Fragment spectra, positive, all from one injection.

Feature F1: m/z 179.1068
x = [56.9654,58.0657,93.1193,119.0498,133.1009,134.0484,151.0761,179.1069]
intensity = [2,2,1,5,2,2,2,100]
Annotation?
C11H15O2+; most likely C11H14O2 as [M+H]+. No structure assigned. Confidence 0.96. RT = 176 s.
Possible structures for C11H14O2 [M+H]+ (probability): Methyl eugenol, C=CCc1ccc(OC)c(OC)c1 28%; Methyl isoeugenol, CC=Cc1ccc(OC)c(OC)c1 10%; Annulohypoxylomarin A, Cc1ccc2c(c1O)COC(C)C2 3%; other 59%
Assigned peaks: 179.1069: C11H15O2+ (precursor); 151.0761: C9H11O2+ loss of C2H4; 133.1009: C10H13+ loss of CH2O2; 119.0498: C8H7O+ loss of C3H8O

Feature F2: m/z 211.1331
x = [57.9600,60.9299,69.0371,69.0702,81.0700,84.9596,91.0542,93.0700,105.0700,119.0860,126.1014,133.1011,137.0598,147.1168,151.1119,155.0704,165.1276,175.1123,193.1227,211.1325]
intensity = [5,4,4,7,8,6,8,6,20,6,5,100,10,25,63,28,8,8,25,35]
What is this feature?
[M+H]+, C12H18O3, OC(=O)CC1CCC(=O)C1CC=CCC, Jasmonic acid [level 2]. (Fatty Acyls). RT = 163 s.
Assigned peaks: 211.1325: C12H19O3+ (precursor); 193.1227: C12H17O2+ loss of H2O; 175.1123: C12H15O+ loss of 2 H2O; 165.1276: C11H17O+ loss of CH2O2; 155.0704: C8H11O3+ loss of C4H8; 151.1119: C10H15O+ loss of C2H4O2; 147.1168: C11H15+ loss of CH2O2 + H2O; 137.0598: C8H9O2+ loss of C4H10O; 133.1011: C10H13+ loss of C2H6O3; 119.0860: C9H11+ loss of C3H8O3; 105.0700: C8H9+; 93.0700: C7H9+; 91.0542: C7H7+; 81.0700: C6H9+; 69.0702: C5H9+

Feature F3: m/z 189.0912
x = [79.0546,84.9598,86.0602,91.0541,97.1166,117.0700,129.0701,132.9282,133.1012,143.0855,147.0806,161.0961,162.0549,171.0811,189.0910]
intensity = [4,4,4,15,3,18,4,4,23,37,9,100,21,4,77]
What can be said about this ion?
Ion formula C12H13O2+; adduct and structure open. Confidence 1.00. RT = 165 s.
Possible structures for C12H14O3 [M+H-H2O]+ (probability): 7-(5-oxocyclopenten-1-yl)hept-5-ynoic acid, O=C(O)CCCC#CCC1=CCCC1=O 7%; 9-butylidene-8,10-dioxatricyclo[4.3.1.01,6]dec-4-en-7-one, CCCC=C1OC(=O)C23C=CCCC12O3 3%; other 90%
Assigned peaks: 189.0910: C12H13O2+ (precursor); 171.0811: C12H11O+ loss of H2O; 161.0961: C11H13O+ loss of CO; 147.0806: C10H11O+ loss of C2H2O; 143.0855: C11H11+ loss of CH2O2; 133.1012: C10H13+ loss of C2O2; 129.0701: C10H9+ loss of C2H4O2; 117.0700: C9H9+ loss of C3H4O2; 91.0541: C7H7+ loss of C5H6O2

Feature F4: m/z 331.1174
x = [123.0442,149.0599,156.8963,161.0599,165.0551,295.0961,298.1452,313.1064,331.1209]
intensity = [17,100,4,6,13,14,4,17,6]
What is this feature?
C18H19O6+; most likely C18H18O6 as [M+H]+. No structure assigned. Likely class: Furanoid lignans. Confidence 0.99. RT = 180 s.
Possible structures for C18H18O6 [M+H]+ (probability): 3,4-bis[(3,4-dihydroxyphenyl)methyl]oxolan-2-one, O=C1OCC(Cc2ccc(O)c(O)c2)C1Cc1ccc(O)c(O)c1 13%; O=C1OCC(Cc2cc(O)cc(O)c2)C1Cc1cc(O)cc(O)c1 (in silico) 6%; other 81%
Assigned peaks: 331.1209: C18H19O6+ (precursor); 313.1064: C18H17O5+ loss of H2O; 295.0961: C18H15O4+ loss of 2 H2O; 165.0551: C9H9O3+; 161.0599: C10H9O2+; 149.0599: C9H9O2+; 123.0442: C7H7O2+

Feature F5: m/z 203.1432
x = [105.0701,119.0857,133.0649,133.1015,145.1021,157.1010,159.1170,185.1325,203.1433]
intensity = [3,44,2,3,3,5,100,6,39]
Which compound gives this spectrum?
Ion formula C14H19O+; adduct and structure open. Confidence 0.99. RT = 178 s.
Assigned peaks: 203.1433: C14H19O+ (precursor); 185.1325: C14H17+ loss of H2O; 159.1170: C12H15+ loss of C2H4O; 157.1010: C12H13+ loss of C2H6O; 119.0857: C9H11+ loss of C5H8O

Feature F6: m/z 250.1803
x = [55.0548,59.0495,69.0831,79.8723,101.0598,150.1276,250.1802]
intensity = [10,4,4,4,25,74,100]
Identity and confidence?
Ion formula C15H24NO2+; adduct and structure open. Confidence 1.00. RT = 172 s.
Assigned peaks: 250.1802: C15H24NO2+ (precursor); 150.1276: C10H16N+; 101.0598: C5H9O2+; 59.0495: C3H7O+; 55.0548: C4H7+

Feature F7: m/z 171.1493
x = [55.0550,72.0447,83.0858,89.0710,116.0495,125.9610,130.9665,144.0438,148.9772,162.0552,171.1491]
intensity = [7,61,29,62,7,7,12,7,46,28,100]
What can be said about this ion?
C9H19N2O+; most likely C9H18N2O as [M+H]+. No structure assigned. Confidence 0.96. RT = 186 s.
Possible structures for C9H18N2O [M+H]+ (probability): 3-Cyclohexyl-1,1-dimethylurea, CN(C)C(=O)NC1CCCCC1 27%; other 73%
Assigned peaks: 171.1491: C9H19N2O+ (precursor); 89.0710: C3H9N2O+ loss of C6H10; 83.0858: C6H11+ loss of C3H8N2O; 72.0447: C3H6NO+ loss of C6H13N; 55.0550: C4H7+

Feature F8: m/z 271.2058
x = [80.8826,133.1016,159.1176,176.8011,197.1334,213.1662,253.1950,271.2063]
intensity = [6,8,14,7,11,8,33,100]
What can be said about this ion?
Ion formula C19H27O+; adduct and structure open. Likely class: Steroids and steroid derivatives. Confidence 1.00. RT = 173 s.
Assigned peaks: 271.2063: C19H27O+ (precursor); 253.1950: C19H25+ loss of H2O; 197.1334: C15H17+ loss of C4H10O; 159.1176: C12H15+; 133.1016: C10H13+

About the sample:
Source: Mus musculus
Instrument: Q Exactive
Study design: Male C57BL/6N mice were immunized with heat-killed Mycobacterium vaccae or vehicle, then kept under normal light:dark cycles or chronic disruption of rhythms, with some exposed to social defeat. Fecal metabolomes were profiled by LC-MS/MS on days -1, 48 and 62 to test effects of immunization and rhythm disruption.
Sample: material: feces; time: day -1; latitude and longitude as deposited: 40.10 N, 107.25 W; treatment: vehicle (borate-buffered saline); social defeat: SD; method: C18 reverse phase, positive mode, Q Exactive; strain: C57BL/6N; setting: normal light:dark cycle
Data set: ONR Primary - Stool
MassIVE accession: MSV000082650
